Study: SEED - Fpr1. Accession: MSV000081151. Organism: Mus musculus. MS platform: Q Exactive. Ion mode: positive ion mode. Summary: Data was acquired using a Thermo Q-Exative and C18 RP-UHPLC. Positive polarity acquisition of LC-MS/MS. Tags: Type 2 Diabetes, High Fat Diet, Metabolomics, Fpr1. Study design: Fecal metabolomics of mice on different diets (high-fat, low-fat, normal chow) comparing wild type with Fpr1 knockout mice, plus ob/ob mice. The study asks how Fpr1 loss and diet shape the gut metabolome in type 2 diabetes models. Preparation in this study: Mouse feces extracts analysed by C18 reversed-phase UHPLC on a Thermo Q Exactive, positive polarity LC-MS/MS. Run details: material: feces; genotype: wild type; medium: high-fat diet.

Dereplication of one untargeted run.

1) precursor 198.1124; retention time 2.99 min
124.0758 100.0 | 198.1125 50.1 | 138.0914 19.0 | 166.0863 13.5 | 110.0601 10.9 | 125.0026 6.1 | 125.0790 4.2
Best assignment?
Ion C10H16NO3+, likely [M+H]+ of C10H15NO3; structure open.
Peaks:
  110.0601 C6H8NO+ (C4H8O2 lost)
  124.0758 C7H10NO+ (C3H6O2 lost)
  138.0914 C8H12NO+ (C2H4O2 lost)
  166.0863 C9H12NO2+ (CH4O lost)
  198.1125 C10H16NO3+ (precursor)

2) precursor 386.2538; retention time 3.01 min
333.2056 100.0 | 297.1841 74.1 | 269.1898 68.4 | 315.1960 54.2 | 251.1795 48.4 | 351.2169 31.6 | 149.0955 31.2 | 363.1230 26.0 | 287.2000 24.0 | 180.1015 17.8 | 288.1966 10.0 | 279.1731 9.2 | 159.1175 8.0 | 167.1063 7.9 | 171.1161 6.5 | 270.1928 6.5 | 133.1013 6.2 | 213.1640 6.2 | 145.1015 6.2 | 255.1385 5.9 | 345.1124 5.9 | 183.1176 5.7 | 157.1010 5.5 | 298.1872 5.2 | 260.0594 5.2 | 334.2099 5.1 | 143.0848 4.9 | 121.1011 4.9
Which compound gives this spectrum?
Ion C20H36NO6+, likely [M+NH4]+ of C20H32O6; structure open.
Peaks:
  121.1011 C9H13+
  133.1013 C10H13+
  143.0848 C11H11+
  145.1015 C11H13+
  149.0955 C10H13O+
  157.1010 C12H13+
  159.1175 C12H15+
  167.1063 C10H15O2+
  171.1161 C13H15+
  180.1015 C10H14NO2+
  183.1176 C14H15+
  251.1795 C19H23+
  255.1385 C17H19O2+
  269.1898 C19H25O+
  287.2000 C19H27O2+ (CH9NO4 lost)
  288.1966 C18H26NO2+ (C2H10O4 lost)
  297.1841 C20H25O2+ (H11NO4 lost)
  315.1960 C20H27O3+ (H9NO3 lost)
  333.2056 C20H29O4+ (2 H2O + NH3 lost)
  351.2169 C20H31O5+ (H2O + NH3 lost)

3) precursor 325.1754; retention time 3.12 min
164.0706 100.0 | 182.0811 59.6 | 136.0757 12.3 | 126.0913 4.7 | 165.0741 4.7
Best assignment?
Ion formula C16H25N2O5+; adduct and structure open. This ion alone may not settle the call.
Peaks:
  126.0913 C7H12NO+
  136.0757 C8H10NO+
  164.0706 C9H10NO2+
  182.0811 C9H12NO3+

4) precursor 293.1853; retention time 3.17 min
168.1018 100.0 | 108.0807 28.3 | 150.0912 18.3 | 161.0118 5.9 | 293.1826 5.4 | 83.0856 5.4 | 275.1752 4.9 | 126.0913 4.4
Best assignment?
Ion formula C16H25N2O3+; adduct and structure open.
Peaks:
  83.0856 C6H11+
  108.0807 C7H10N+
  126.0913 C7H12NO+
  150.0912 C9H12NO+
  168.1018 C9H14NO2+
  275.1752 C16H23N2O2+ (H2O lost)
  293.1826 C16H25N2O3+ (precursor)

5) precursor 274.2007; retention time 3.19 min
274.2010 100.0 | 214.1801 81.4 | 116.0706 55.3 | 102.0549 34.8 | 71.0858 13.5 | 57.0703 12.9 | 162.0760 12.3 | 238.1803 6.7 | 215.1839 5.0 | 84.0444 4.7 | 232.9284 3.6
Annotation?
Ion C14H28NO4+, likely [M+H]+ of C14H27NO4; structure open. Class: Carboxylic acids and derivatives.
Peaks:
  57.0703 C4H9+
  71.0858 C5H11+
  84.0444 C4H6NO+
  102.0549 C4H8NO2+
  116.0706 C5H10NO2+
  162.0760 C6H12NO4+
  214.1801 C12H24NO2+ (C2H4O2 lost)
  238.1803 C14H24NO2+ (2 H2O lost)
  274.2010 C14H28NO4+ (precursor)

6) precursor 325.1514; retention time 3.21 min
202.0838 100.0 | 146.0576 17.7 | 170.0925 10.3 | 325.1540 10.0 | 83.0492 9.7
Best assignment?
Ion formula C17H22N2NaO3+; adduct and structure open. This ion alone may not settle the call.
Peaks:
  83.0492 C5H7O+
  146.0576 C7H9NNaO+
  202.0838 C10H13NNaO2+
  325.1540 C17H22N2NaO3+ (precursor)

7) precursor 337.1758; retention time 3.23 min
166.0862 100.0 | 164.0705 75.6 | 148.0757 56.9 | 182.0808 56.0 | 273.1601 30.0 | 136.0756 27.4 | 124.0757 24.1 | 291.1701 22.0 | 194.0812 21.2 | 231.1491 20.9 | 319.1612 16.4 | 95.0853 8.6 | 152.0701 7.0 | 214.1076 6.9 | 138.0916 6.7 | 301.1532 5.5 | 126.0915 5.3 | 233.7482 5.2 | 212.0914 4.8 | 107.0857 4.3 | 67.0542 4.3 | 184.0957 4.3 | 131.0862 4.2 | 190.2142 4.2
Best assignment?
Ion C17H25N2O5+, likely [M+H]+ of C17H24N2O5; structure open.
Peaks:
  67.0542 C5H7+
  95.0853 C7H11+
  107.0857 C8H11+
  124.0757 C7H10NO+
  126.0915 C7H12NO+
  131.0862 C10H11+
  136.0756 C8H10NO+
  138.0916 C8H12NO+
  148.0757 C9H10NO+
  152.0701 C8H10NO2+
  164.0705 C9H10NO2+
  166.0862 C9H12NO2+
  182.0808 C9H12NO3+
  194.0812 C10H12NO3+
  212.0914 C10H14NO4+
  214.1076 C10H16NO4+
  231.1491 C14H19N2O+
  273.1601 C16H21N2O2+ (CH2O2 + H2O lost)
  291.1701 C16H23N2O3+ (CH2O2 lost)
  301.1532 C17H21N2O3+ (2 H2O lost)

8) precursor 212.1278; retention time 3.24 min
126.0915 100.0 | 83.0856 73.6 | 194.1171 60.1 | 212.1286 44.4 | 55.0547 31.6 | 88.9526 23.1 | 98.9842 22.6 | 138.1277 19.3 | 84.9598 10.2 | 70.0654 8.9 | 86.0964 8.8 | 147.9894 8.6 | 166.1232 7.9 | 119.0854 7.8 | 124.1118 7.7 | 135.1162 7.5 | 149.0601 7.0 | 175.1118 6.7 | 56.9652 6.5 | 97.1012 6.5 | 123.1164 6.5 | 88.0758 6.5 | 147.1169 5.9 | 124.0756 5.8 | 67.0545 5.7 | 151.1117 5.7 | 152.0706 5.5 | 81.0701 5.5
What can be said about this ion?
Ion formula C11H18NO3+; adduct and structure open.
Peaks:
  55.0547 C4H7+
  67.0545 C5H7+
  70.0654 C4H8N+
  81.0701 C6H9+
  83.0856 C6H11+
  86.0964 C5H12N+
  88.0758 C4H10NO+
  97.1012 C7H13+
  119.0854 C9H11+ (C2H7NO3 lost)
  123.1164 C9H15+ (C2H3NO3 lost)
  124.0756 C7H10NO+ (C4H8O2 lost)
  124.1118 C8H14N+ (C3H4O3 lost)
  126.0915 C7H12NO+ (C4H6O2 lost)
  135.1162 C10H15+ (CH3NO3 lost)
  138.1277 C9H16N+ (C2H2O3 lost)
  149.0601 C9H9O2+ (C2H9NO lost)
  151.1117 C10H15O+ (CH3NO2 lost)
  152.0706 C8H10NO2+ (C3H8O lost)
  166.1232 C10H16NO+ (CH2O2 lost)
  194.1171 C11H16NO2+ (H2O lost)
  212.1286 C11H18NO3+ (precursor)

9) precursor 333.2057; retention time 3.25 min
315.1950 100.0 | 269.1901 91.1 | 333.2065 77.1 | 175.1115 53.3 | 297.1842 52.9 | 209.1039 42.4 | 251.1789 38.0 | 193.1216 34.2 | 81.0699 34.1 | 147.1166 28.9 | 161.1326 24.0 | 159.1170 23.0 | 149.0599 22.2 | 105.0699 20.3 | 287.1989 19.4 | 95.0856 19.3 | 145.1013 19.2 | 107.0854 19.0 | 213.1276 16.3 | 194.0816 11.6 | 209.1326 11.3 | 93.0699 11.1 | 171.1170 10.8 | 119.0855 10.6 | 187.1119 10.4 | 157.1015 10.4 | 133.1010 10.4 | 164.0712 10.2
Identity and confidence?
Ion formula C20H29O4+; adduct and structure open.
Peaks:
  81.0699 C6H9+
  93.0699 C7H9+
  95.0856 C7H11+
  105.0699 C8H9+
  107.0854 C8H11+
  119.0855 C9H11+
  133.1010 C10H13+
  145.1013 C11H13+
  147.1166 C11H15+
  149.0599 C9H9O2+
  157.1015 C12H13+
  159.1170 C12H15+
  161.1326 C12H17+
  171.1170 C13H15+
  175.1115 C12H15O+
  187.1119 C13H15O+
  193.1216 C12H17O2+
  213.1276 C15H17O+
  251.1789 C19H23+ (CH6O4 lost)
  269.1901 C19H25O+ (CH2O2 + H2O lost)
  297.1842 C20H25O2+ (2 H2O lost)
  315.1950 C20H27O3+ (H2O lost)
  333.2065 C20H29O4+ (precursor)

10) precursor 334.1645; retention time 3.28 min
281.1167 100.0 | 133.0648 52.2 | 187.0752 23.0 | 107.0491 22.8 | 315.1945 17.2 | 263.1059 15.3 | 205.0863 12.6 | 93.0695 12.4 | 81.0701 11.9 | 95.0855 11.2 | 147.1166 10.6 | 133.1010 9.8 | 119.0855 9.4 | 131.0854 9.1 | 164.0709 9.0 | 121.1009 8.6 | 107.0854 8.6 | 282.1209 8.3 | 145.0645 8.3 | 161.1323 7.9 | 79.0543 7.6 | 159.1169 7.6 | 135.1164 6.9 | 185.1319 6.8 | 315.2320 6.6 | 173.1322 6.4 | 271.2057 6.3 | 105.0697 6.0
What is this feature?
Ion C18H24NO5+, likely [M+NH4]+ of C18H20O5; structure open.
Peaks:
  79.0543 C6H7+
  81.0701 C6H9+
  93.0695 C7H9+
  95.0855 C7H11+
  105.0697 C8H9+
  107.0491 C7H7O+
  107.0854 C8H11+
  119.0855 C9H11+
  121.1009 C9H13+
  131.0854 C10H11+
  133.0648 C9H9O+
  133.1010 C10H13+
  135.1164 C10H15+
  145.0645 C10H9O+
  147.1166 C11H15+
  159.1169 C12H15+
  161.1323 C12H17+
  164.0709 C9H10NO2+
  173.1322 C13H17+
  185.1319 C14H17+
  187.0752 C12H11O2+
  205.0863 C12H13O3+
  263.1059 C18H15O2+ (H9NO3 lost)
  281.1167 C18H17O3+ (2 H2O + NH3 lost)

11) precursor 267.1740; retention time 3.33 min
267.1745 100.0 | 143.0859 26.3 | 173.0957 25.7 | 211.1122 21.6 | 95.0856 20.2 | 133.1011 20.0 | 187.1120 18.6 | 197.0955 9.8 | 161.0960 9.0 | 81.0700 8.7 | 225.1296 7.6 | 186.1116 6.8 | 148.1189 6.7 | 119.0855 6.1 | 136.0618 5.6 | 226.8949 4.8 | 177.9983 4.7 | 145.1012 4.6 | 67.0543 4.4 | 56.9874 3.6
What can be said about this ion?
Ion formula C19H23O+; adduct and structure open.
Peaks:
  67.0543 C5H7+
  81.0700 C6H9+
  95.0856 C7H11+
  119.0855 C9H11+
  133.1011 C10H13+
  143.0859 C11H11+
  145.1012 C11H13+
  161.0960 C11H13O+
  173.0957 C12H13O+ (C7H10 lost)
  187.1120 C13H15O+ (C6H8 lost)
  197.0955 C14H13O+ (C5H10 lost)
  211.1122 C15H15O+ (C4H8 lost)
  267.1745 C19H23O+ (precursor)

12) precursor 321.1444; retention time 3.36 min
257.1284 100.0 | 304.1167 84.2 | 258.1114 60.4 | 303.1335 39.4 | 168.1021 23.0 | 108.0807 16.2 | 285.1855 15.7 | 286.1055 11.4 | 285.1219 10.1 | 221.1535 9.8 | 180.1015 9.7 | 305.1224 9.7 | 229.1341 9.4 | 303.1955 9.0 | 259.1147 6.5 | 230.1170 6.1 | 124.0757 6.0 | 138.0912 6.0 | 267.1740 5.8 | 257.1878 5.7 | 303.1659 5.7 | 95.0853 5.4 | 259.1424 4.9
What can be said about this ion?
Ion formula C16H21N2O5+; adduct and structure open.
Peaks:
  95.0853 C7H11+
  108.0807 C7H10N+
  124.0757 C7H10NO+
  138.0912 C8H12NO+
  168.1021 C9H14NO2+
  180.1015 C10H14NO2+
  221.1535 C14H21O2+ (C2N2O3 lost)
  229.1341 C14H17N2O+ (C2H4O4 lost)
  230.1170 C14H16NO2+ (C2H5NO3 lost)
  257.1284 C15H17N2O2+ (CH2O2 + H2O lost)
  258.1114 C15H16NO3+ (CH5NO2 lost)
  303.1335 C16H19N2O4+ (H2O lost)
  304.1167 C16H18NO5+ (NH3 lost)

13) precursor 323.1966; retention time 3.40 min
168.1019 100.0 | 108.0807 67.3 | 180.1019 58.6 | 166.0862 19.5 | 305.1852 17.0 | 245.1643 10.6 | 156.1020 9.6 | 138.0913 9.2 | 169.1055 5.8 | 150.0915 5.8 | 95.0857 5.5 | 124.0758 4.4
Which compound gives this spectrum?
Best ion formula, uncertain: C17H27N2O4+.
Peaks:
  95.0857 C7H11+
  108.0807 C7H10N+
  124.0758 C7H10NO+
  138.0913 C8H12NO+
  150.0915 C9H12NO+
  156.1020 C8H14NO2+
  166.0862 C9H12NO2+
  168.1019 C9H14NO2+
  180.1019 C10H14NO2+
  245.1643 C15H21N2O+ (C2H6O3 lost)
  305.1852 C17H25N2O3+ (H2O lost)

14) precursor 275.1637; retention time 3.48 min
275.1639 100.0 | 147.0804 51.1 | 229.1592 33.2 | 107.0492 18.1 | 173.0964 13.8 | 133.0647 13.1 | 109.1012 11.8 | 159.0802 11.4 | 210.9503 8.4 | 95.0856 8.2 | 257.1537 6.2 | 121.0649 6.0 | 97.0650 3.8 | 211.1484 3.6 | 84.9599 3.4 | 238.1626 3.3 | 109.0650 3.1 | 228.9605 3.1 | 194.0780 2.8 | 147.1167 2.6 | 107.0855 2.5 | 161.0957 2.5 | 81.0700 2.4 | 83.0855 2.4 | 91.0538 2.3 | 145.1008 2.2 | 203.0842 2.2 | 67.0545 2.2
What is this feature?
Ion formula C17H23O3+; adduct and structure open.
Peaks:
  67.0545 C5H7+
  81.0700 C6H9+
  83.0855 C6H11+
  91.0538 C7H7+
  95.0856 C7H11+
  97.0650 C6H9O+
  107.0492 C7H7O+
  107.0855 C8H11+
  109.0650 C7H9O+
  109.1012 C8H13+
  121.0649 C8H9O+
  133.0647 C9H9O+
  145.1008 C11H13+
  147.0804 C10H11O+
  147.1167 C11H15+
  159.0802 C11H11O+
  161.0957 C11H13O+
  173.0964 C12H13O+
  211.1484 C16H19+ (CH2O2 + H2O lost)
  229.1592 C16H21O+ (CH2O2 lost)
  257.1537 C17H21O2+ (H2O lost)
  275.1639 C17H23O3+ (precursor)

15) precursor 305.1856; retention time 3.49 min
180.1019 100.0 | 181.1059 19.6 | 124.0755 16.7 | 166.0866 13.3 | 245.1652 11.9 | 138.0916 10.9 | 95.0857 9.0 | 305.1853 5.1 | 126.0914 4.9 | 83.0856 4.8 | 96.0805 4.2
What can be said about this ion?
Ion formula C17H25N2O3+; adduct and structure open.
Peaks:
  83.0856 C6H11+
  95.0857 C7H11+
  96.0805 C6H10N+
  124.0755 C7H10NO+
  126.0914 C7H12NO+
  138.0916 C8H12NO+
  166.0866 C9H12NO2+
  180.1019 C10H14NO2+
  245.1652 C15H21N2O+ (C2H4O2 lost)
  305.1853 C17H25N2O3+ (precursor)

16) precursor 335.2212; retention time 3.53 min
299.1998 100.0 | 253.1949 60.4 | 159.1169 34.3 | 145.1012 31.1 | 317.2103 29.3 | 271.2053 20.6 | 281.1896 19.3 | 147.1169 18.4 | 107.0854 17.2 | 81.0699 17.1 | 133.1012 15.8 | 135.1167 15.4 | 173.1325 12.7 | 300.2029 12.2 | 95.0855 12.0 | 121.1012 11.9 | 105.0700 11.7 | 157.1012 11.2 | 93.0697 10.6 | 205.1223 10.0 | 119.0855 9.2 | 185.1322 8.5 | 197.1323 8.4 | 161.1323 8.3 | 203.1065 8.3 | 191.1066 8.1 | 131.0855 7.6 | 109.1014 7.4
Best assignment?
Level 3: related to the [M+H]+ ion of 12-Ketolithocholic acid, CC(CCC(=O)O)C1CCC2C3CCC4CC(O)CCC4(C)C3CC(=O)C12C, with -C4H8 (-56.0626 Da). Likely C20H30O4, observed as [M+H]+. The scaffold is a hypothesis.
Peaks:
  81.0699 C6H9+
  93.0697 C7H9+
  95.0855 C7H11+
  105.0700 C8H9+
  107.0854 C8H11+
  109.1014 C8H13+
  119.0855 C9H11+
  121.1012 C9H13+
  131.0855 C10H11+
  133.1012 C10H13+
  135.1167 C10H15+
  145.1012 C11H13+
  147.1169 C11H15+
  157.1012 C12H13+
  159.1169 C12H15+
  161.1323 C12H17+
  173.1325 C13H17+
  185.1322 C14H17+
  203.1065 C13H15O2+
  205.1223 C13H17O2+
  253.1949 C19H25+ (CH6O4 lost)
  271.2053 C19H27O+ (CH2O2 + H2O lost)
  281.1896 C20H25O+ (3 H2O lost)
  299.1998 C20H27O2+ (2 H2O lost)
  317.2103 C20H29O3+ (H2O lost)

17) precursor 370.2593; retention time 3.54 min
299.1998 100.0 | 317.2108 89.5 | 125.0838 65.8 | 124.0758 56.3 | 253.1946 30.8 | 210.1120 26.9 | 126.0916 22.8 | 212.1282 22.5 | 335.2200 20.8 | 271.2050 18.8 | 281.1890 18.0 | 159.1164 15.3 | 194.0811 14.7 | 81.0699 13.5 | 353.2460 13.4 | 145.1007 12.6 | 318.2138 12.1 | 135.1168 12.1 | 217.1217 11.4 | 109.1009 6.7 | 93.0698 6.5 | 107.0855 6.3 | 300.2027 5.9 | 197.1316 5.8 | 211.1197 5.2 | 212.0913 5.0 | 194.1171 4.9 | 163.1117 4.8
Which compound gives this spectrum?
Ion formula C20H36NO5+; adduct and structure open.
Peaks:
  81.0699 C6H9+
  93.0698 C7H9+
  107.0855 C8H11+
  109.1009 C8H13+
  135.1168 C10H15+
  145.1007 C11H13+
  159.1164 C12H15+
  163.1117 C11H15O+
  194.0811 C10H12NO3+
  194.1171 C11H16NO2+
  197.1316 C15H17+
  210.1120 C11H16NO3+
  212.0913 C10H14NO4+
  212.1282 C11H18NO3+
  253.1946 C19H25+
  271.2050 C19H27O+ (CH9NO4 lost)
  281.1890 C20H25O+ (H11NO4 lost)
  299.1998 C20H27O2+ (H9NO3 lost)
  317.2108 C20H29O3+ (2 H2O + NH3 lost)

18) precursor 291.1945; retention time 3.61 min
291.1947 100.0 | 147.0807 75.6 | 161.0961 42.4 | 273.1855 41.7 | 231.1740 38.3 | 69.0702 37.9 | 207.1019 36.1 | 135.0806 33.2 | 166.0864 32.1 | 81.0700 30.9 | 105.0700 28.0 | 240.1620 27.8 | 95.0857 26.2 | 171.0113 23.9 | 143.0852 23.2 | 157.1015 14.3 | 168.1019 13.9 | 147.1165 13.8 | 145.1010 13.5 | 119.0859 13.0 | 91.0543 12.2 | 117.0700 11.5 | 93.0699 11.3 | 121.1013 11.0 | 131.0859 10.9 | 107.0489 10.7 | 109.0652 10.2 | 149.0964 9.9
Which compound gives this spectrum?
Best ion formula, uncertain: C18H27O3+.
Peaks:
  69.0702 C5H9+
  81.0700 C6H9+
  91.0543 C7H7+
  93.0699 C7H9+
  95.0857 C7H11+
  105.0700 C8H9+
  107.0489 C7H7O+
  109.0652 C7H9O+
  117.0700 C9H9+
  119.0859 C9H11+
  121.1013 C9H13+
  131.0859 C10H11+
  135.0806 C9H11O+
  143.0852 C11H11+
  145.1010 C11H13+
  147.0807 C10H11O+
  147.1165 C11H15+
  149.0964 C10H13O+
  157.1015 C12H13+
  161.0961 C11H13O+
  207.1019 C12H15O3+ (C6H12 lost)
  231.1740 C16H23O+ (C2H4O2 lost)
  273.1855 C18H25O2+ (H2O lost)
  291.1947 C18H27O3+ (precursor)

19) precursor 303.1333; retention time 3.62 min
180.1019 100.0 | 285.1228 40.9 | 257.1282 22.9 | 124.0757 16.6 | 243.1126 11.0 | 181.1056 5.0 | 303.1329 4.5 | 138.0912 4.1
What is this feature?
Ion formula C16H19N2O4+; adduct and structure open.
Peaks:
  124.0757 C7H10NO+
  138.0912 C8H12NO+
  180.1019 C10H14NO2+
  243.1126 C14H15N2O2+ (C2H4O2 lost)
  257.1282 C15H17N2O2+ (CH2O2 lost)
  285.1228 C16H17N2O3+ (H2O lost)
  303.1329 C16H19N2O4+ (precursor)

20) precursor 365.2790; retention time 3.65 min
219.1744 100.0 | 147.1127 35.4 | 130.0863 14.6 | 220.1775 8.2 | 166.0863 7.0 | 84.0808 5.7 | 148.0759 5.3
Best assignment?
Ion C21H37N2O3+, likely [M+H]+ of C21H36N2O3; structure open. Class: Carboxylic acids and derivatives.
Peaks:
  84.0808 C5H10N+
  130.0863 C6H12NO2+
  147.1127 C6H15N2O2+
  148.0759 C9H10NO+
  166.0863 C9H12NO2+
  219.1744 C15H23O+
Structure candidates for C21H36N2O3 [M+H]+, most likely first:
  CC(C)(C)c1cc(CNCCCCC(N)C(=O)O)cc(C(C)(C)C)c1O (in silico), p=0.20
  other, p=0.80

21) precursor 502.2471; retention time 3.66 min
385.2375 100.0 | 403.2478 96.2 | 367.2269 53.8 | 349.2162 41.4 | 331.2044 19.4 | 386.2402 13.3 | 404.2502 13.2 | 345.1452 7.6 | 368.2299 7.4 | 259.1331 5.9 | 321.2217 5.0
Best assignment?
No annotation.

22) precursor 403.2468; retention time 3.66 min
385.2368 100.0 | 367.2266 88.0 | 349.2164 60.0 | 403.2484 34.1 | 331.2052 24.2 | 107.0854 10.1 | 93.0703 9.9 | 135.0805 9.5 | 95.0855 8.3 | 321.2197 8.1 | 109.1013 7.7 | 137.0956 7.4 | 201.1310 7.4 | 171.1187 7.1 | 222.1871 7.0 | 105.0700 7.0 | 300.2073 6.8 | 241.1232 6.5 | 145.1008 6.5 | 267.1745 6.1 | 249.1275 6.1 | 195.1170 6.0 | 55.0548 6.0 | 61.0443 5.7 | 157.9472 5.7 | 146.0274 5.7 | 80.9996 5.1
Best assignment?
Ion formula C24H35O5+; adduct and structure open. Class: Steroids and steroid derivatives. Possibly an in-source product of 21.
Peaks:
  55.0548 C4H7+
  93.0703 C7H9+
  95.0855 C7H11+
  105.0700 C8H9+
  107.0854 C8H11+
  109.1013 C8H13+
  135.0805 C9H11O+
  137.0956 C9H13O+
  145.1008 C11H13+
  195.1170 C15H15+
  241.1232 C16H17O2+
  267.1745 C19H23O+
  321.2197 C23H29O+ (CH6O4 lost)
  331.2052 C24H27O+ (H8O4 lost)
  349.2164 C24H29O2+ (3 H2O lost)
  367.2266 C24H31O3+ (2 H2O lost)
  385.2368 C24H33O4+ (H2O lost)
  403.2484 C24H35O5+ (precursor)
